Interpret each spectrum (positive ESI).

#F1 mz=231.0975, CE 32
56.0497 (44, C3H6N+), 70.0291 (31), 70.0652 (181, C4H8N+), 74.0601 (311, C3H8NO+), 84.0446 (120, C4H6NO+), 85.0284 (37), 88.0394 (251, C3H6NO2+), 101.0709 (160, C4H9N2O+), 102.0550 (190, C4H8NO2+), 112.0758 (54, C6H10NO+), 116.0707 (999, C5H10NO2+), 117.0737 (34), 124.0759 (26), 125.0705 (94, C6H9N2O+), 131.9707 (27), 140.0707 (411, C7H10NO2+ (C2H5NO3 lost)), 141.0655 (26), 158.0809 (64, C7H12NO3+ (C2H3NO2 lost)), 159.0767 (87, C6H11N2O3+ (C3H4O2 lost)), 167.0816 (32), 168.0659 (211, C8H10NO3+ (CH5NO2 lost)), 170.0442 (49, C7H8NO4+ (C2H7NO lost)), 171.0135 (26), 171.0768 (328, C7H11N2O3+ (C2H4O2 lost)), 172.0795 (49), 185.0922 (172, C8H13N2O3+ (CH2O2 lost)), 186.0786 (26), 187.0540 (87), 195.0761 (51, C9H11N2O3+ (2 H2O lost)), 196.0596 (693, C9H10NO4+ (H2O + NH3 lost)), 197.0635 (142), 203.1028 (492, C8H15N2O4+ (CO lost)), 203.9726 (36), 213.0865 (214, C9H13N2O4+ (H2O lost)), 214.0889 (57), 231.0963 (395, C9H15N2O5+ precursor)
-> Ion formula C9H15N2O5+; adduct and structure open. RT 1.1 min.

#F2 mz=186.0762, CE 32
60.0445 (40), 69.0336 (21), 73.0285 (44, C3H5O2+), 81.0334 (34), 84.0445 (113, C4H6NO+), 86.9898 (25), 96.0446 (103, C5H6NO+ (C3H6O3 lost)), 97.0285 (92, C5H5O2+ (C3H7NO2 lost)), 98.0602 (132, C5H8NO+ (C3H4O3 lost)), 108.0445 (31), 109.0285 (58, C6H5O2+ (C2H7NO2 lost)), 116.0703 (24), 124.0391 (31), 126.0551 (543, C6H8NO2+ (C2H4O2 lost)), 127.0390 (54, C6H7O3+ (C2H5NO lost)), 136.0619 (541), 137.0647 (24), 138.0551 (999, C7H8NO2+ (CH4O2 lost)), 140.0703 (20), 142.0628 (68), 144.0657 (569, C6H10NO3+ (C2H2O lost)), 158.0748 (21), 163.0577 (121), 168.0654 (230, C8H10NO3+ (H2O lost)), 178.0753 (69), 186.0765 (344, C8H12NO4+ precursor)
-> Ion formula C8H12NO4+; adduct and structure open. Likely class: Organooxygen compounds. RT 1.1 min.

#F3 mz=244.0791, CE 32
61.0160 (9), 61.0217 (7), 70.0649 (9, C4H8N+), 72.0804 (13, C4H10N+), 73.9594 (5), 83.0597 (7), 84.0440 (16, C4H6NO+), 84.0805 (6, C5H10N+), 97.0280 (15, C5H5O2+), 116.0708 (28, C5H10NO2+), 124.0352 (13), 141.1018 (6), 143.0305 (15), 143.0555 (12), 144.1008 (12), 150.0909 (13), 169.0592 (13), 173.0894 (7), 180.1018 (7), 196.0970 (26), 198.1141 (34), 209.0943 (8), 216.1241 (9), 226.0684 (138, C8H13NNaO5+ (H2O lost)), 226.1180 (39), 227.1035 (39), 241.2511 (5), 244.0781 (999, C8H15NNaO6+ precursor)
-> Likely formula C8H15NO6 ([M+Na]+, ion C8H15NNaO6+). RT 1.1 min.
Ranked candidates for C8H15NO6 [M+Na]+: N-acetylglucosamine, CC(=O)NC1C(O)OC(CO)C(O)C1O: 9%; N-Acetyl-D-Mannosamine, CC(=O)NC(C=O)C(O)C(O)C(O)CO: 3%; none of these: 88%

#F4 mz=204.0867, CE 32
60.0448 (28), 60.0812 (52, C3H10N+), 61.0286 (20), 84.0445 (286, C4H6NO+), 84.0807 (26), 85.0285 (369, C4H5O2+), 96.0443 (78, C5H6NO+), 97.0286 (33), 98.0602 (83, C5H8NO+), 109.0283 (39), 126.0551 (803, C6H8NO2+ (C2H6O3 lost)), 127.0395 (29), 138.0551 (999, C7H8NO2+ (CH6O3 lost)), 144.0657 (352, C6H10NO3+ (C2H4O2 lost)), 145.0492 (104, C6H9O4+ (C2H5NO lost)), 162.0770 (22), 168.0659 (168, C8H10NO3+ (2 H2O lost)), 186.0765 (122, C8H12NO4+ (H2O lost)), 186.1133 (39), 204.0861 (97, C8H14NO5+ precursor)
-> Ion formula C8H14NO5+; adduct and structure open. Likely class: Organooxygen compounds. RT 1.1 min.

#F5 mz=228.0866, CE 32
140.0706 (156, C7H10NO2+ (C3H4O3 lost)), 164.0706 (486, C9H10NO2+ (CH2O2 + H2O lost)), 182.0811 (97, C9H12NO3+ (CH2O2 lost)), 192.0650 (48, C10H10NO3+ (2 H2O lost)), 210.0760 (999, C10H12NO4+ (H2O lost)), 228.0859 (955, C10H14NO5+ precursor)
-> Likely formula C10H13NO5 ([M+H]+, ion C10H14NO5+). RT 1.1 min.

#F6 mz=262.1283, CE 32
69.0338 (26), 72.0809 (252, C4H10N+), 84.0444 (26), 84.0808 (135, C5H10N+), 85.0283 (45, C4H5O2+), 87.0314 (27), 87.0434 (17), 88.0396 (23), 97.0283 (70, C5H5O2+), 99.0441 (23), 102.0916 (49, C5H12NO+), 112.0391 (36, C5H6NO2+), 114.0918 (40, C6H12NO+), 118.0864 (205, C5H12NO2+), 126.0911 (34, C7H12NO+), 127.0392 (93, C6H7O3+), 130.0499 (27), 130.0864 (151, C6H12NO2+), 133.0609 (18), 143.0576 (50), 145.0499 (20), 150.0904 (58), 154.0871 (26), 156.1025 (19), 161.0690 (57), 172.0975 (33, C8H14NO3+ (C3H6O3 lost)), 180.1026 (25), 185.0558 (34), 196.0974 (108, C10H14NO3+ (CH6O3 lost)), 198.1128 (184, C10H16NO3+ (CH2O2 + H2O lost)), 202.0740 (19), 216.1231 (711, C10H18NO4+ (CH2O2 lost)), 218.1391 (21), 234.1342 (118, C10H20NO5+ (CO lost)), 244.1185 (552, C11H18NO5+ (H2O lost)), 262.1292 (999, C11H20NO6+ precursor)
-> Ion formula C11H20NO6+; adduct and structure open. RT 1.2 min.

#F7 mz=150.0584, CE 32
56.0498 (480, C3H6N+ (C2H6O2S lost)), 61.0110 (182, C2H5S+ (C3H7NO2 lost)), 74.0598 (43, C3H8NO+ (C2H4OS lost)), 87.0262 (80, C4H7S+ (CH5NO2 lost)), 102.0551 (245, C4H8NO2+ (CH4S lost)), 104.0529 (999, C4H10NS+ (CH2O2 lost)), 133.0318 (779, C5H9O2S+ (NH3 lost)), 133.0538 (51), 150.0586 (152, C5H12NO2S+ precursor)
-> Methionine, C5H11NO2S, [M+H]+, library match (level 2). SMILES CSCCC(N)C(=O)O. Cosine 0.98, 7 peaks. RT 1.1 min.

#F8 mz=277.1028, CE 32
56.9649 (44), 84.0445 (999, C4H6NO+), 84.0809 (76, C5H10N+), 84.9596 (76), 98.9751 (42), 102.0551 (240, C4H8NO2+), 110.0715 (168), 114.0560 (31), 124.9913 (199), 126.9715 (23), 129.1031 (26), 130.0501 (563, C5H8NO3+), 136.0395 (49, C7H6NO2+), 143.0015 (192), 144.9823 (26), 148.0605 (528, C5H10NO4+), 156.0766 (60), 158.9983 (37), 159.0780 (26), 161.0123 (76), 167.0851 (36), 177.0095 (25), 186.9927 (31), 195.0768 (91, C9H11N2O3+ (CH6O4 lost)), 205.0013 (114), 213.0864 (100, C9H13N2O4+ (CH2O2 + H2O lost)), 214.0734 (24), 223.0154 (58), 223.0741 (39), 241.0820 (516, C10H13N2O5+ (2 H2O lost)), 248.9920 (97), 249.1037 (27), 259.0923 (603, C10H15N2O6+ (H2O lost)), 260.0868 (31), 267.0042 (40), 267.1128 (34)
-> Ion formula C10H17N2O7+; adduct and structure open. Likely class: Carboxylic acids and derivatives. RT 1.2 min.

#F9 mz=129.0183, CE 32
68.9972 (999, C3HO2+ (C2H4O2 lost)), 87.0077 (122, C3H3O3+ (C2H2O lost)), 111.0081 (38), 129.0184 (79, C5H5O4+ precursor)
-> Ion formula C5H5O4+; adduct and structure open. May be an in-source fragment. RT 1.1 min.

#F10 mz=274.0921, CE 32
60.0445 (166, C2H6NO+), 72.0811 (131), 84.0447 (163, C4H6NO+), 84.0809 (104), 85.0288 (75, C4H5O2+), 96.0445 (69, C5H6NO+), 103.0392 (101, C4H7O3+), 110.0721 (104), 120.0452 (75, C7H6NO+), 121.0284 (999, C7H5O2+), 123.0439 (89, C7H7O2+), 125.0236 (74, C6H5O3+), 126.0558 (66, C6H8NO2+), 129.1023 (301), 130.0503 (84, C5H8NO3+), 136.0396 (74, C7H6NO2+), 138.0564 (120), 142.0703 (71), 150.0563 (150), 151.0387 (241, C8H7O3+), 154.0508 (127, C7H8NO3+), 166.0502 (141, C8H8NO3+), 167.0339 (697, C8H7O4+), 168.0644 (74), 172.0605 (183, C7H10NO4+), 178.0495 (125, C9H8NO3+ (C2H8O4 lost)), 179.0342 (239, C9H7O4+ (C2H9NO3 lost)), 184.0628 (90), 186.0772 (111), 196.0597 (250, C9H10NO4+ (C2H6O3 lost)), 197.0446 (535, C9H9O5+ (C2H7NO2 lost)), 214.0714 (175, C9H12NO5+ (C2H4O2 lost)), 215.0554 (138, C9H11O6+ (C2H5NO lost)), 232.0815 (131, C9H14NO6+ (C2H2O lost)), 256.0837 (115), 274.0888 (630)
-> Putatively N-acetylneuraminate (C11H19NO9, [M+H-2H2O]+): CC(O)=NC1C(O)CC(O)(C(=O)O)OC1C(O)C(O)CO. (Organooxygen compounds). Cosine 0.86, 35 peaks. RT 1.1 min.

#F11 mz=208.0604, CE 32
52.0115 (8), 52.0179 (6, C3H2N+), 116.0498 (9, C8H6N+ (C2H4O4 lost)), 118.0648 (7, C8H8N+ (C2H2O4 lost)), 144.0450 (7, C9H6NO+ (CH2O2 + H2O lost)), 162.0551 (28, C9H8NO2+ (CH2O2 lost)), 180.0653 (24, C9H10NO3+ (CO lost)), 208.0605 (999, C10H10NO4+ precursor)
-> Likely formula C10H9NO4 ([M+H]+, ion C10H10NO4+). RT 1.1 min.
Ranked candidates for C10H9NO4 [M+H]+: 5-(3-carboxyprop-1-enyl)pyridine-2-carboxylic acid, O=C(O)CC=Cc1ccc(C(=O)O)nc1: 34%; none of these: 66%

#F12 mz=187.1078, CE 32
70.0651 (77, C4H8N+), 72.0809 (37), 116.0707 (999, C5H10NO2+ (C3H5NO lost)), 128.0710 (53, C6H10NO2+ (C2H5NO lost)), 136.0617 (31), 139.0589 (30), 142.0864 (22), 169.0650 (22), 170.0809 (40), 187.1085 (198, C8H15N2O3+ precursor)
-> Ion formula C8H15N2O3+; adduct and structure open. Likely class: Carboxylic acids and derivatives. RT 1.1 min.

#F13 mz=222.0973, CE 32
60.0448 (24), 72.9370 (20), 84.0445 (171, C4H6NO+), 96.0446 (57, C5H6NO+), 97.0282 (30), 98.0599 (77, C5H8NO+), 109.0289 (40, C6H5O2+), 116.9631 (26), 117.9347 (52), 126.0552 (607, C6H8NO2+ (C2H8O4 lost)), 127.0390 (34), 135.9459 (34), 138.0551 (999, C7H8NO2+ (CH8O4 lost)), 143.9510 (68), 144.0658 (373, C6H10NO3+ (C2H6O3 lost)), 144.0912 (25), 144.9582 (42), 149.9612 (20), 161.9613 (254), 162.9683 (20), 168.0656 (271, C8H10NO3+ (3 H2O lost)), 175.9767 (23), 179.9712 (48), 186.0764 (243, C8H12NO4+ (2 H2O lost)), 189.9560 (35), 204.0868 (251, C8H14NO5+ (H2O lost)), 207.0318 (47), 207.9667 (75), 209.0119 (27)
-> Likely formula C8H15NO6 ([M+H]+, ion C8H16NO6+). RT 1.1 min.
Ranked candidates for C8H15NO6 [M+H]+: N-acetylglucosamine, CC(=O)NC1C(O)OC(CO)C(O)C1O: 10%; N-Acetyl-D-Mannosamine, CC(=O)NC(C=O)C(O)C(O)C(O)CO: 9%; none of these: 81%

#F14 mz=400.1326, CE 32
70.0286 (16, C3H4NO+), 70.0646 (11, C4H8N+), 84.0442 (28, C4H6NO+), 84.0805 (34, C5H10N+), 87.0547 (10, C3H7N2O+), 88.0392 (58, C3H6NO2+), 96.0428 (15, C3H7NNaO+), 99.0545 (20, C4H7N2O+), 100.0248 (14), 100.0386 (10, C4H6NO2+), 110.0715 (106, C5H8N3+), 124.0373 (16, C4H7NNaO2+), 129.1019 (34, C6H13N2O+), 141.0663 (22, C6H9N2O2+), 142.0492 (18, C6H8NO3+), 152.0322 (41, C5H7NNaO3+), 159.0766 (84, C6H11N2O3+), 169.0592 (11, C5H10N2NaO3+), 170.0427 (71, C5H9NNaO4+), 180.0272 (24, C6H7NNaO4+), 187.0710 (17, C7H11N2O4+), 190.0620 (11), 192.0264 (28, C7H7NNaO4+), 209.0537 (47, C7H10N2NaO4+), 225.0867 (11, C10H13N2O4+), 227.0638 (115, C7H12N2NaO5+), 236.0528 (57, C9H11NNaO5+), 253.0802 (114, C9H14N2NaO5+), 271.0894 (178, C9H16N2NaO6+), 271.1527 (12), 299.0816 (12), 321.0687 (12), 356.1057 (210, C12H19N3NaO8+ (C2H4O lost)), 382.1141 (9), 392.7051 (27), 400.1326 (999, C14H23N3NaO9+ precursor)
-> Likely formula C14H23N3O9 ([M+Na]+, ion C14H23N3NaO9+). RT 1.1 min.
Ranked candidates for C14H23N3O9 [M+Na]+: Thr-Glu-Glu, CC(O)C(N)C(=O)NC(CCC(=O)O)C(=O)NC(CCC(=O)O)C(=O)O: 44%; none of these: 56%

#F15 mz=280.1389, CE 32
72.0809 (130, C4H10N+), 84.0444 (24, C4H6NO+), 84.0812 (51), 85.0285 (27, C4H5O2+), 97.0287 (33, C5H5O2+), 102.0916 (22), 114.0918 (34, C6H12NO+), 118.0863 (137, C5H12NO2+), 126.0922 (24, C7H12NO+), 127.0393 (51, C6H7O3+), 130.0868 (79), 138.0918 (21, C8H12NO+), 143.0584 (36), 144.1029 (23, C7H14NO2+), 150.0924 (43, C9H12NO+), 161.0688 (30), 172.0969 (23, C8H14NO3+), 184.0978 (29, C9H14NO3+ (C2H8O4 lost)), 196.0967 (107, C10H14NO3+ (CH8O4 lost)), 198.1131 (136, C10H16NO3+ (CH6O4 lost)), 216.1231 (495, C10H18NO4+ (CH2O2 + H2O lost)), 234.1336 (111, C10H20NO5+ (CH2O2 lost)), 244.1180 (475, C11H18NO5+ (2 H2O lost)), 262.1288 (999, C11H20NO6+ (H2O lost)), 280.1426 (63)
-> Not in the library, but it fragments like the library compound (CC(C)CC(NC(C=O)C(O)C(O)C(O)CO)C(=O)O) offset by -14.0157 = -CH2. That gives C11H21NO7 ([M+H]+). Likely change: one CH2 fewer (demethylated form or lower homolog). The formula is firmer than the structure. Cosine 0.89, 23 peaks. RT 1.1 min.

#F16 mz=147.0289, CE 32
56.0766 (101), 61.0289 (99, C2H5O2+ (C3H2O3 lost)), 68.9974 (564, C3HO2+ (C2H6O3 lost)), 84.0804 (205), 87.0079 (222, C3H3O3+ (C2H4O2 lost)), 111.0073 (361, C5H3O3+ (2 H2O lost)), 129.0187 (999, C5H5O4+ (H2O lost)), 130.0506 (119), 130.0865 (93)
-> Precursor ion composition C5H7O5+; no structure assigned. RT 1.2 min.

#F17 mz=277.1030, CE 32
84.0445 (999, C4H6NO+), 84.0809 (48, C5H10N+), 102.0551 (243, C4H8NO2+), 110.0712 (42), 129.0655 (26), 129.1025 (28), 130.0500 (629, C5H8NO3+), 148.0605 (607, C5H10NO4+), 167.0836 (28), 195.0774 (116, C9H11N2O3+ (CH6O4 lost)), 213.0868 (114, C9H13N2O4+ (CH2O2 + H2O lost)), 214.0712 (27), 223.0716 (30), 241.0819 (600, C10H13N2O5+ (2 H2O lost)), 259.0923 (654, C10H15N2O6+ (H2O lost)), 260.0803 (24)
-> Likely formula C10H16N2O7 ([M+H]+, ion C10H17N2O7+). Likely class: Carboxylic acids and derivatives. RT 1.1 min.
Ranked candidates for C10H16N2O7 [M+H]+: Glu-glu, NC(CCC(=O)O)C(=O)NC(CCC(=O)O)C(=O)O: 19%; .gamma.-Glutamyl-L-glutamic Acid, NC(CCC(=O)NC(CCC(=O)O)C(=O)O)C(=O)O: 4%; none of these: 77%

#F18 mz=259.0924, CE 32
84.0444 (999, C4H6NO+), 84.0809 (21), 102.0550 (117, C4H8NO2+), 129.0661 (27), 130.0500 (494, C5H8NO3+), 148.0605 (292, C5H10NO4+), 167.0816 (48, C8H11N2O2+ (C2H4O4 lost)), 195.0765 (92, C9H11N2O3+ (CH2O2 + H2O lost)), 213.0868 (71, C9H13N2O4+ (CH2O2 lost)), 223.0721 (27), 241.0819 (332, C10H13N2O5+ (H2O lost)), 259.0933 (136, C10H15N2O6+ precursor)
-> Ion formula C10H15N2O6+; adduct and structure open. Likely class: Carboxylic acids and derivatives. RT 1.1 min.

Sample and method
Sample origin: Homo sapiens
MS platform: Thermo Q Exactive HF-X Orbitrap
Material: seminal plasma
Clinical group: normal semen quality
Birth outcome: Live birth
This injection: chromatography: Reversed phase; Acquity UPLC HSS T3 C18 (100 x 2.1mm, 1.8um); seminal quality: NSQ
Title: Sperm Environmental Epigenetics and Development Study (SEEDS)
